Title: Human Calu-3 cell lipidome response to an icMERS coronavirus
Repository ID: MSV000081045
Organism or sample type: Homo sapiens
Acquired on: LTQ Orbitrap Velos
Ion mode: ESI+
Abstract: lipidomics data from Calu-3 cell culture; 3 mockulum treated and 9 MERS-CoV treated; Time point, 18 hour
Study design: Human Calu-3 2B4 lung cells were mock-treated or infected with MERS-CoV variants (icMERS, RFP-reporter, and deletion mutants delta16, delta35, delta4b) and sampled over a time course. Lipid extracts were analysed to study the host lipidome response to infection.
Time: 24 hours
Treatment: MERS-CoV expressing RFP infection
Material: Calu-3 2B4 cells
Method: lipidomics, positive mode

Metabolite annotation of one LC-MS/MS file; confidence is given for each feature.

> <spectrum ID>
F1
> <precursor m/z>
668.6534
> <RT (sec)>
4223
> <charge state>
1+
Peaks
(479.5196) 100 [C33H67O+]
(451.4765) 36
(227.1264) 34
(465.4930) 20
(255.1712) 19
(610.8865) 18
(493.5352) 10 [C34H69O+]
(650.5268) 9
(241.1318) 9
(651.6309) 7 [C42H83O4+ (NH3 lost)]
(283.2000) 4
(423.4235) 4
(437.4120) 3
(311.3129) 3
(269.2066) 2
END
Ion formula C42H86NO4+; adduct and structure open. Estimated probability 0.91.

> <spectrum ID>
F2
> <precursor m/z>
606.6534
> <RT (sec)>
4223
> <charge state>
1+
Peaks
(606.6562) 100 [precursor]
(294.3163) 10 [C20H40N+]
(352.3946) 10 [C24H50N+]
(588.6460) 7 [C41H82N+ (H2O lost)]
(589.6490) 3
(350.3794) 2 [C24H48N+]
(353.3980) 2
(296.3320) 2 [C20H42N+]
(295.3197) 2
(298.3110) 1 [C19H40NO+]
(323.3313) 1 [C22H43O+]
(356.3895) 1 [C23H50NO+]
(495.2675) 1
(267.2689) 1 [C18H35O+]
(439.2038) 1
(338.3790) 1 [C23H48N+]
END
Ion formula probably C41H84NO+. Estimated probability 0.61.
Possible structures for C41H83NO [M+H]+ (probability): CCCCCCCCC=CCCCCCCCC[N+](C)([O-])CCCCCCCCCCCCCCCCCCCCCC (in silico), p=0.19; none of these, p=0.81

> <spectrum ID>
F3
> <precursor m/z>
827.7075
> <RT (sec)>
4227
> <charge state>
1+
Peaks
(827.7111) 100 [precursor]
(549.4885) 17 [C35H65O4+]
(571.4707) 15 [C35H64NaO4+]
(577.5197) 13
(523.4727) 13 [C33H63O4+]
(599.5020) 12 [C37H68NaO4+]
(545.4554) 10
(550.4926) 4
(572.4739) 4
(578.5237) 4
(524.4767) 4
(184.0736) 3 [C9H12O4+•]
(600.5056) 3
(551.5037) 3
(546.4584) 3
(95.0855) 2 [C7H11+]
(573.4855) 2 [C35H66NaO4+]
(109.1012) 2 [C8H13+]
(265.2533) 2 [C18H33O+]
(239.2375) 2 [C16H31O+]
(211.2062) 2 [C14H27O+]
(123.1170) 1 [C9H15+]
END
C51H96NaO6+; most likely C51H96O6 as [M+Na]+. No structure assigned. Estimated probability 0.97.

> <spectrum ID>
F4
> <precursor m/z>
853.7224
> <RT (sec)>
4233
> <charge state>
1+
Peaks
(853.7269) 100 [precursor]
(549.4888) 17 [C35H65O4+]
(571.4709) 16
(597.4864) 8 [C37H66NaO4+]
(599.5018) 7
(577.5196) 7
(575.5050) 7 [C37H67O4+]
(625.5179) 5 [C39H70NaO4+]
(603.5360) 5 [C39H71O4+]
(550.4927) 5
(572.4741) 5
(598.4897) 2
(578.5236) 2
(184.0737) 2 [C9H12O4+•]
(576.5084) 2
(600.5050) 2
(265.2533) 2 [C18H33O+]
(626.5212) 2
(95.0854) 2 [C7H11+]
(604.5398) 1
(109.1013) 1 [C8H13+]
(97.1012) 1 [C7H13+]
END
Ion formula probably C53H98NaO6+.

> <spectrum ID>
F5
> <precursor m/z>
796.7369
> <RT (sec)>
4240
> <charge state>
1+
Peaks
(523.4722) 100 [C33H63O4+]
(551.5036) 57 [C35H67O4+]
(95.0854) 12 [C7H11+]
(495.4415) 11 [C31H59O4+]
(239.2373) 11 [C16H31O+]
(109.1012) 10 [C8H13+]
(211.2060) 8 [C14H27O+]
(123.1169) 7 [C9H15+]
(579.5359) 6 [C37H71O4+]
(97.1011) 5 [C7H13+]
(137.1327) 4
(111.1169) 3
(537.4874) 3
(313.2740) 2
(184.0733) 2
END
[M+NH4]+ of TG 46:0, C49H94O6 (rule-based lipid annotation). Only the total of carbons and double bonds is known.

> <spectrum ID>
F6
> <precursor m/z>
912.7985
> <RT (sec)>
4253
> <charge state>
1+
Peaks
(95.0854) 100 [C7H11+]
(91.0541) 69 [C7H7+]
(109.1012) 66 [C8H13+]
(119.0856) 61 [C9H11+]
(131.0858) 57 [C10H11+]
(133.1015) 53 [C10H13+]
(105.0699) 51 [C8H9+]
(203.1797) 50 [C15H23+]
(121.1013) 46 [C9H13+]
(117.0700) 40 [C9H9+]
(145.1015) 40 [C11H13+]
(93.0697) 36 [C7H9+]
(591.5353) 33 [C38H71O4+]
(135.1171) 32 [C10H15+]
(123.1170) 32 [C9H15+]
(97.1011) 32 [C7H13+]
(147.1171) 31 [C11H15+]
(565.5201) 30 [C36H69O4+]
(107.0855) 30 [C8H11+]
(159.1172) 28 [C12H15+]
(201.1642) 26 [C15H21+]
(171.1172) 26 [C13H15+]
END
triacylglycerol; TG 55:5; C58H102O6; [M+NH4]+.

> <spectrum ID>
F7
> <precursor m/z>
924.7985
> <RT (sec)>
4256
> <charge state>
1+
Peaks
(580.5391) 100
(579.5350) 79 [C37H71O4+]
(95.0854) 38 [C7H11+]
(652.5390) 33
(624.5061) 31
(109.1012) 28 [C8H13+]
(311.2370) 22 [C22H31O+]
(131.0857) 19 [C10H11+]
(908.7794) 19
(123.1171) 17 [C9H15+]
(623.5031) 17 [C41H67O4+]
(651.5375) 16 [C43H71O4+]
(97.1010) 14 [C7H13+]
(578.5242) 14
(239.2372) 13 [C16H31O+]
(341.3048) 13 [C21H41O3+]
(117.0700) 13 [C9H9+]
(133.1014) 13 [C10H13+]
(145.1015) 12 [C11H13+]
(91.0541) 12 [C7H7+]
(577.5218) 12
(119.0857) 12 [C9H11+]
END
Lipid: TG 56:6 (C59H102O6, [M+NH4]+).

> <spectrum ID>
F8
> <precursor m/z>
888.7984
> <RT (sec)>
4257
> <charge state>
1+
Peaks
(589.5201) 100 [C38H69O4+]
(590.5237) 48
(603.5356) 44 [C39H71O4+]
(604.5394) 24
(265.2531) 20 [C18H33O+]
(95.0855) 14 [C7H11+]
(121.1014) 11 [C9H13+]
(135.1171) 11 [C10H15+]
(109.1012) 10 [C8H13+]
(251.2372) 9 [C17H31O+]
(97.1011) 8 [C7H13+]
(575.5046) 8 [C37H67O4+]
(617.5518) 7 [C40H73O4+]
(149.1329) 6 [C11H17+]
(247.2427) 6 [C18H31+]
(339.2901) 6 [C21H39O3+]
(123.1170) 6 [C9H15+]
(111.1169) 5 [C8H15+]
(618.5557) 4
(576.5088) 4
(266.2563) 4
(137.1329) 3
END
Lipid: TG 53:3 (C56H102O6, [M+NH4]+).

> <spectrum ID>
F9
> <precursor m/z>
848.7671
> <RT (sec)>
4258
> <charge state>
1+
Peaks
(575.5038) 100 [C37H67O4+]
(549.4878) 87 [C35H65O4+]
(577.5189) 75 [C37H69O4+]
(551.5032) 62 [C35H67O4+]
(313.2738) 26 [C19H37O3+]
(95.0854) 25 [C7H11+]
(603.5349) 18 [C39H71O4+]
(109.1011) 17 [C8H13+]
(239.2370) 16 [C16H31O+]
(547.4727) 15 [C35H63O4+]
(123.1169) 14 [C9H15+]
(265.2528) 13 [C18H33O+]
(135.1170) 13 [C10H15+]
(121.1012) 13 [C9H13+]
(579.5348) 11 [C37H71O4+]
(97.1010) 11 [C7H13+]
(137.1326) 8 [C10H17+]
(339.2895) 8 [C21H39O3+]
(237.2214) 7 [C16H29O+]
(149.1327) 6 [C11H17+]
(219.2108) 6 [C16H27+]
(247.2427) 6 [C18H31+]
END
triacylglycerol; TG 50:2; C53H98O6; [M+NH4]+.

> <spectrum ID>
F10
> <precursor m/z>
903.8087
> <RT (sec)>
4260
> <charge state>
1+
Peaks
(630.5460) 100 [C40H72NO4+]
(629.5410) 94 [C40H71NO4+•]
(95.0854) 83 [C7H11+]
(604.5329) 81 [C38H70NO4+]
(603.5281) 74
(579.5266) 68
(553.5090) 62
(109.1011) 55 [C8H13+]
(602.5211) 55
(578.5232) 54
(628.5374) 46
(552.5068) 41
(580.5294) 40 [C36H70NO4+]
(121.1012) 39 [C9H13+]
(554.5131) 36 [C34H68NO4+]
(97.1011) 35 [C7H13+]
(123.1169) 35 [C9H15+]
(135.1169) 33 [C10H15+]
(96.0887) 28
(601.5128) 28
(605.5441) 27
(184.0733) 27 [C9H12O4+•]
END
Ion formula C56H107N2O6+; adduct and structure open. This ion alone may not settle the call. Estimated probability 0.92.

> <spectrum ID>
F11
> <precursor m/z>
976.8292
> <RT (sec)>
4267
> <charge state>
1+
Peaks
(631.5663) 100 [C41H75O4+]
(95.0854) 31 [C7H11+]
(649.5199) 25 [C43H69O4+]
(109.1012) 23 [C8H13+]
(677.5506) 22 [C45H73O4+]
(121.1013) 21 [C9H13+]
(131.0856) 19 [C10H11+]
(119.0856) 19 [C9H11+]
(135.1170) 19 [C10H15+]
(93.0697) 16 [C7H9+]
(133.1013) 16 [C10H13+]
(655.5666) 16 [C43H75O4+]
(105.0698) 16 [C8H9+]
(91.0540) 15 [C7H7+]
(107.0855) 13 [C8H11+]
(341.3058) 13 [C21H41O3+]
(145.1015) 12 [C11H13+]
(203.1795) 12 [C15H23+]
(97.1011) 12 [C7H13+]
(265.2531) 11 [C18H33O+]
(171.1168) 10 [C13H15+]
(293.2840) 10 [C20H37O+]
END
triacylglycerol; TG 60:8; C63H106O6; [M+NH4]+.

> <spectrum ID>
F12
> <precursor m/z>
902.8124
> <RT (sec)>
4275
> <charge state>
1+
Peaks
(603.5353) 100 [C39H71O4+]
(604.5389) 51
(265.2529) 20 [C18H33O+]
(95.0854) 10 [C7H11+]
(135.1170) 8 [C10H15+]
(109.1011) 8 [C8H13+]
(121.1013) 7 [C9H13+]
(247.2423) 6 [C18H31+]
(97.1010) 5 [C7H13+]
(339.2898) 5 [C21H39O3+]
(149.1327) 5 [C11H17+]
(111.1169) 4
(266.2561) 4
(123.1170) 3
(163.1483) 2
END
[M+NH4]+ of TG 54:3, C57H104O6 (rule-based lipid annotation).

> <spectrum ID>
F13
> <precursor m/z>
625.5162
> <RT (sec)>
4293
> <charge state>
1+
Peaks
(339.2898) 100 [C21H39O3+]
(95.0854) 76 [C7H11+]
(625.5192) 74 [precursor]
(119.0856) 52 [C9H11+]
(91.0540) 51 [C7H7+]
(109.1012) 46 [C8H13+]
(121.1012) 44 [C9H13+]
(133.1014) 38 [C10H13+]
(93.0697) 38 [C7H9+]
(105.0698) 37 [C8H9+]
(131.0856) 36 [C10H11+]
(135.1170) 33 [C10H15+]
(107.0854) 29 [C8H11+]
(97.1011) 26 [C7H13+]
(203.1798) 24 [C15H23+]
(117.0699) 24 [C9H9+]
(145.1013) 23 [C11H13+]
(147.1170) 20 [C11H15+]
(123.1169) 20 [C9H15+]
(159.1172) 16 [C12H15+]
(265.2531) 15 [C18H33O+]
(149.1327) 14 [C11H17+]
END
Ion formula C41H69O4+; adduct and structure open. Likely class: Glycerolipids. Estimated probability 0.98.

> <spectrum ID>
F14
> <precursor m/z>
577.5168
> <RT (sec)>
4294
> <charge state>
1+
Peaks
(577.5189) 100 [precursor]
(95.0854) 33 [C7H11+]
(109.1011) 26 [C8H13+]
(97.1010) 16 [C7H13+]
(265.2528) 15 [C18H33O+]
(135.1170) 15 [C10H15+]
(121.1012) 15 [C9H13+]
(123.1169) 13 [C9H15+]
(239.2372) 11 [C16H31O+]
(111.1168) 8 [C8H15+]
(149.1327) 8 [C11H17+]
(247.2422) 8 [C18H31+]
(137.1326) 7 [C10H17+]
(151.1483) 4 [C11H19+]
(107.0854) 4 [C8H11+]
(93.0697) 4 [C7H9+]
(165.1639) 4 [C12H21+]
(313.2740) 3 [C19H37O3+]
(163.1483) 3 [C12H19+]
(125.1326) 3 [C9H17+]
(139.1119) 2 [C9H15O+]
(221.2264) 2 [C16H29+]
END
Ion formula C37H69O4+; adduct and structure open. Likely class: Glycerolipids. Estimated probability 1.00.

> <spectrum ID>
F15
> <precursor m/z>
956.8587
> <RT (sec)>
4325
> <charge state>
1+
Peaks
(657.5825) 100 [C43H77O4+]
(603.5358) 41 [C39H71O4+]
(95.0855) 30 [C7H11+]
(658.5861) 28
(629.5516) 26 [C41H73O4+]
(265.2531) 23 [C18H33O+]
(659.5986) 23 [C43H79O4+]
(109.1013) 22 [C8H13+]
(631.5674) 19 [C41H75O4+]
(601.5201) 19 [C39H69O4+]
(121.1014) 18 [C9H13+]
(135.1171) 17 [C10H15+]
(97.1011) 13 [C7H13+]
(123.1170) 13 [C9H15+]
(655.5612) 11
(149.1328) 10 [C11H17+]
(604.5392) 9
(339.2901) 9 [C21H39O3+]
(575.5049) 8 [C37H67O4+]
(111.1170) 8 [C8H15+]
(247.2426) 7 [C18H31+]
(107.0856) 7 [C8H11+]
END
Level 3: TG 58:4 | C61H110O6 | [M+NH4]+.

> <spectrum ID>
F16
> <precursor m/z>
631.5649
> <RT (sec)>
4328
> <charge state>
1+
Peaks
(95.0854) 100 [C7H11+]
(109.1011) 69 [C8H13+]
(121.1013) 51 [C9H13+]
(97.1010) 50 [C7H13+]
(135.1169) 48 [C10H15+]
(123.1168) 33 [C9H15+]
(93.0697) 24 [C7H9+]
(149.1326) 24 [C11H17+]
(107.0854) 21 [C8H11+]
(111.1168) 18 [C8H15+]
(631.5668) 14 [precursor]
(137.1326) 10 [C10H17+]
(163.1482) 9 [C12H19+]
(265.2528) 7 [C18H33O+]
(151.1483) 7 [C11H19+]
(111.0805) 6 [C7H11O+]
(247.2423) 6 [C18H31+]
(293.2836) 6 [C20H37O+]
(165.1640) 5 [C12H21+]
(139.1117) 5 [C9H15O+]
(97.0647) 5 [C6H9O+]
(321.2997) 5
END
Ion formula C41H75O4+; adduct and structure open. Likely class: Glycerolipids. Estimated probability 0.99.

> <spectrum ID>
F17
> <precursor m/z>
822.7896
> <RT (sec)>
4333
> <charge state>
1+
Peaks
(549.5509) 100
(523.5432) 59 [C35H71O2+]
(551.5703) 56
(577.5721) 53
(805.7792) 19
(537.6272) 9
(563.5890) 8
(804.7484) 8
(521.5814) 6
(764.9252) 5
(565.6077) 5
(550.4999) 4
(763.7371) 3
(535.6162) 3
(676.7500) 2
(184.0836) 2
END
Ion formula C52H104NO5+; adduct and structure open. Estimated probability 0.90.

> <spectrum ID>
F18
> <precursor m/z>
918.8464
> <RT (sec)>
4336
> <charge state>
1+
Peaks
(620.5698) 100
(619.5667) 67 [C40H75O4+]
(606.5543) 57
(618.5545) 52
(605.5515) 42 [C39H73O4+]
(617.5518) 36 [C40H73O4+]
(95.0854) 33 [C7H11+]
(592.5389) 33
(646.5854) 32
(591.5333) 23 [C38H71O4+]
(109.1012) 22 [C8H13+]
(97.1010) 20 [C7H13+]
(265.2530) 19 [C18H33O+]
(645.5828) 18 [C42H77O4+]
(578.5238) 18
(632.5708) 16
(135.1170) 16 [C10H15+]
(577.5198) 15 [C37H69O4+]
(123.1169) 13 [C9H15+]
(121.1013) 12 [C9H13+]
(111.1167) 12 [C8H15+]
(604.5394) 12
END
Level 3: TG 55:2 | C58H108O6 | [M+NH4]+.

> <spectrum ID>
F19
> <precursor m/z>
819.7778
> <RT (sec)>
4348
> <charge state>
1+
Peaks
(257.2476) 100 [C16H33O2+]
(97.1010) 30 [C7H13+]
(111.1167) 18 [C8H15+]
(563.5397) 14 [C37H71O3+]
(551.5022) 8 [C35H67O4+]
(95.0853) 8 [C7H11+]
(184.0731) 7
(109.1012) 7 [C8H13+]
(125.1325) 5 [C9H17+]
(313.2738) 4 [C19H37O3+]
(239.2370) 4
(103.0753) 4
(229.2165) 4
(285.2786) 3
(123.1173) 3
(265.2517) 2
(137.1329) 2
(149.1328) 2
(577.5150) 2
END
C53H103O5+; most likely C53H102O5 as [M+H]+. No structure assigned. Estimated probability 0.96.

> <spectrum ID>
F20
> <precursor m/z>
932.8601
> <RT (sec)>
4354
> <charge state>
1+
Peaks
(634.5853) 100
(606.5540) 65
(632.5703) 50
(633.5815) 47 [C41H77O4+]
(660.6011) 40
(605.5511) 34 [C39H73O4+]
(578.5231) 33
(95.0854) 25 [C7H11+]
(631.5662) 22 [C41H75O4+]
(109.1011) 20 [C8H13+]
(577.5195) 18 [C37H69O4+]
(265.2529) 18 [C18H33O+]
(659.5980) 15 [C43H79O4+]
(97.1010) 14 [C7H13+]
(604.5392) 13
(135.1169) 11 [C10H15+]
(123.1169) 11 [C9H15+]
(635.5901) 11
(121.1013) 10 [C9H13+]
(293.2841) 10 [C20H37O+]
(111.1168) 9 [C8H15+]
(266.2562) 8
END
Level 3: TG 56:2 | C59H110O6 | [M+NH4]+.

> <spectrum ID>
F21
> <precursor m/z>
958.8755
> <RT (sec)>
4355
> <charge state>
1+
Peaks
(659.5984) 100 [C43H79O4+]
(660.6014) 61
(603.5356) 44 [C39H71O4+]
(631.5671) 33 [C41H75O4+]
(265.2531) 26 [C18H33O+]
(95.0854) 24 [C7H11+]
(604.5395) 22
(109.1012) 19 [C8H13+]
(632.5712) 18
(135.1171) 16 [C10H15+]
(121.1014) 15 [C9H13+]
(97.1011) 14 [C7H13+]
(577.5198) 12 [C37H69O4+]
(321.3159) 11 [C22H41O+]
(123.1170) 10 [C9H15+]
(685.6141) 10 [C45H81O4+]
(149.1328) 9 [C11H17+]
(111.1169) 9 [C8H15+]
(247.2425) 8 [C18H31+]
(293.2844) 7 [C20H37O+]
(575.5047) 7 [C37H67O4+]
(578.5234) 6
END
triacylglycerol; TG 58:3; C61H112O6; [M+NH4]+.

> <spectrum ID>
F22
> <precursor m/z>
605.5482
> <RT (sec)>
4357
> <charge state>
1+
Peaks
(605.5516) 100 [precursor]
(95.0854) 34 [C7H11+]
(109.1012) 25 [C8H13+]
(97.1011) 19 [C7H13+]
(265.2530) 16 [C18H33O+]
(135.1171) 15 [C10H15+]
(123.1170) 14 [C9H15+]
(121.1013) 13 [C9H13+]
(111.1169) 11 [C8H15+]
(149.1328) 8 [C11H17+]
(247.2425) 7 [C18H31+]
(267.2687) 7 [C18H35O+]
(137.1327) 6 [C10H17+]
(151.1485) 4 [C11H19+]
(93.0698) 4 [C7H9+]
(107.0856) 4 [C8H11+]
(165.1641) 3 [C12H21+]
(163.1485) 3 [C12H19+]
(266.2563) 2
(293.2847) 2 [C20H37O+]
(125.1327) 2 [C9H17+]
(249.2583) 2 [C18H33+]
END
Ion formula C39H73O4+; adduct and structure open. Estimated probability 1.00.

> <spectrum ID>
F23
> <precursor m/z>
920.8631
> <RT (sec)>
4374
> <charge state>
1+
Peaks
(620.5702) 100
(619.5671) 68 [C40H75O4+]
(622.5862) 62
(648.6017) 59
(95.0855) 52 [C7H11+]
(621.5831) 46 [C40H77O4+]
(647.5987) 38 [C42H79O4+]
(109.1012) 38 [C8H13+]
(606.5545) 37
(592.5392) 37
(634.5859) 36
(605.5517) 31 [C39H73O4+]
(97.1011) 29 [C7H13+]
(591.5353) 28 [C38H71O4+]
(608.5702) 26
(311.2376) 24 [C22H31O+]
(123.1170) 23 [C9H15+]
(633.5833) 22 [C41H77O4+]
(607.5668) 21 [C39H75O4+]
(111.1170) 15 [C8H15+]
(265.2531) 15 [C18H33O+]
(594.5548) 14
END
Lipid: TG 55:1 (C58H110O6, [M+NH4]+).

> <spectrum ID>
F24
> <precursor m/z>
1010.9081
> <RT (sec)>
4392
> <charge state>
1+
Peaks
(95.0854) 100 [C7H11+]
(91.0540) 90 [C7H7+]
(131.0856) 72 [C10H11+]
(119.0857) 68 [C9H11+]
(109.1012) 67 [C8H13+]
(105.0697) 66 [C8H9+]
(133.1014) 63 [C10H13+]
(203.1796) 55 [C15H23+]
(689.6450) 44 [C45H85O4+]
(117.0698) 42 [C9H9+]
(93.0696) 42 [C7H9+]
(97.1010) 41 [C7H13+]
(145.1014) 40 [C11H13+]
(121.1014) 37 [C9H13+]
(123.1171) 34 [C9H15+]
(107.0854) 31 [C8H11+]
(147.1169) 29 [C11H15+]
(201.1645) 29 [C15H21+]
(159.1172) 26 [C12H15+]
(161.1326) 25 [C12H17+]
(173.1329) 25 [C13H17+]
(135.1169) 24 [C10H15+]
END
Lipid: TG 62:5 (C65H116O6, [M+NH4]+).

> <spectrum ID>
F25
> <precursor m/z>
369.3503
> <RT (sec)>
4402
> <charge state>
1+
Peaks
(369.3520) 100 [precursor]
(147.1170) 13 [C11H15+]
(161.1327) 13 [C12H17+]
(135.1170) 10 [C10H15+]
(175.1483) 6 [C13H19+]
(109.1011) 6 [C8H13+]
(149.1327) 6 [C11H17+]
(243.2110) 6 [C18H27+]
(259.2423) 5 [C19H31+]
(215.1796) 5 [C16H23+]
(189.1640) 5 [C14H21+]
(95.0854) 5 [C7H11+]
(257.2266) 4 [C19H29+]
(287.2735) 4 [C21H35+ (C6H10 lost)]
(203.1796) 4 [C15H23+]
(233.2268) 4 [C17H29+]
(123.1169) 3 [C9H15+]
(273.2581) 3 [C20H33+ (C7H12 lost)]
(229.1954) 3 [C17H25+]
(121.1012) 3 [C9H13+]
(163.1484) 3 [C12H19+]
(201.1640) 3 [C15H21+]
END
Ion formula C27H45+; adduct and structure open. Estimated probability 1.00.

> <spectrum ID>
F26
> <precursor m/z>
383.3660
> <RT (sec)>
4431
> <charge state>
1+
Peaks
(383.3668) 100 [precursor]
(301.2893) 32 [C22H37+ (C6H10 lost)]
(313.2892) 26 [C23H37+ (C5H10 lost)]
(189.1640) 19 [C14H21+]
(327.0782) 17
(95.0854) 17 [C7H11+]
(175.1483) 16 [C13H19+]
(109.1011) 14 [C8H13+]
(271.2422) 13 [C20H31+]
(163.1483) 12 [C12H19+]
(123.1169) 12 [C9H15+]
(149.1327) 11 [C11H17+]
(229.1952) 10 [C17H25+]
(161.1327) 10 [C12H17+]
(121.1013) 9 [C9H13+]
(287.2736) 8 [C21H35+ (C7H12 lost)]
(205.1951) 8 [C15H25+]
(177.1639) 8 [C13H21+]
(135.1170) 8 [C10H15+]
(147.1170) 8 [C11H15+]
(203.1796) 8 [C15H23+]
(259.2422) 7 [C19H31+]
END
Ion formula C28H47+; adduct and structure open. Likely class: Steroids and steroid derivatives. Estimated probability 0.95.

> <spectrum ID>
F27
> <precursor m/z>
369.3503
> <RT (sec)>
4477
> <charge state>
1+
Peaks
(369.3520) 100 [precursor]
(147.1170) 52 [C11H15+]
(161.1327) 46 [C12H17+]
(135.1169) 33 [C10H15+]
(109.1011) 31 [C8H13+]
(95.0854) 25 [C7H11+]
(215.1796) 23 [C16H23+]
(149.1327) 23 [C11H17+]
(175.1483) 22 [C13H19+]
(121.1012) 17 [C9H13+]
(259.2425) 15 [C19H31+]
(123.1169) 14 [C9H15+]
(203.1796) 14 [C15H23+]
(243.2109) 14 [C18H27+]
(133.1014) 14 [C10H13+]
(189.1642) 13 [C14H21+]
(201.1639) 13 [C15H21+]
(257.2266) 12 [C19H29+]
(163.1484) 11 [C12H19+]
(119.0854) 10 [C9H11+]
(107.0854) 10 [C8H11+]
(229.1956) 10 [C17H25+]
END
Ion formula C27H45+; adduct and structure open. Estimated probability 1.00.

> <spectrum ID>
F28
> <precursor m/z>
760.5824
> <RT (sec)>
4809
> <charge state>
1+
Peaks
(183.9651) 100 [C2H3NO7P+]
(742.7653) 20
(743.6426) 9
(524.7155) 7
(703.1743) 7
(702.1096) 7
(700.7833) 6
(675.3106) 6
(741.9860) 5
(504.3484) 4
(725.4493) 4
(547.4504) 3
(699.5671) 3
(676.2905) 3
(679.3188) 3
(673.8436) 2
(281.0326) 2
(503.1780) 2
(686.6075) 2
(367.2821) 2
END
Ion formula C42H83NO8P+; adduct and structure open. Estimated probability 0.96.
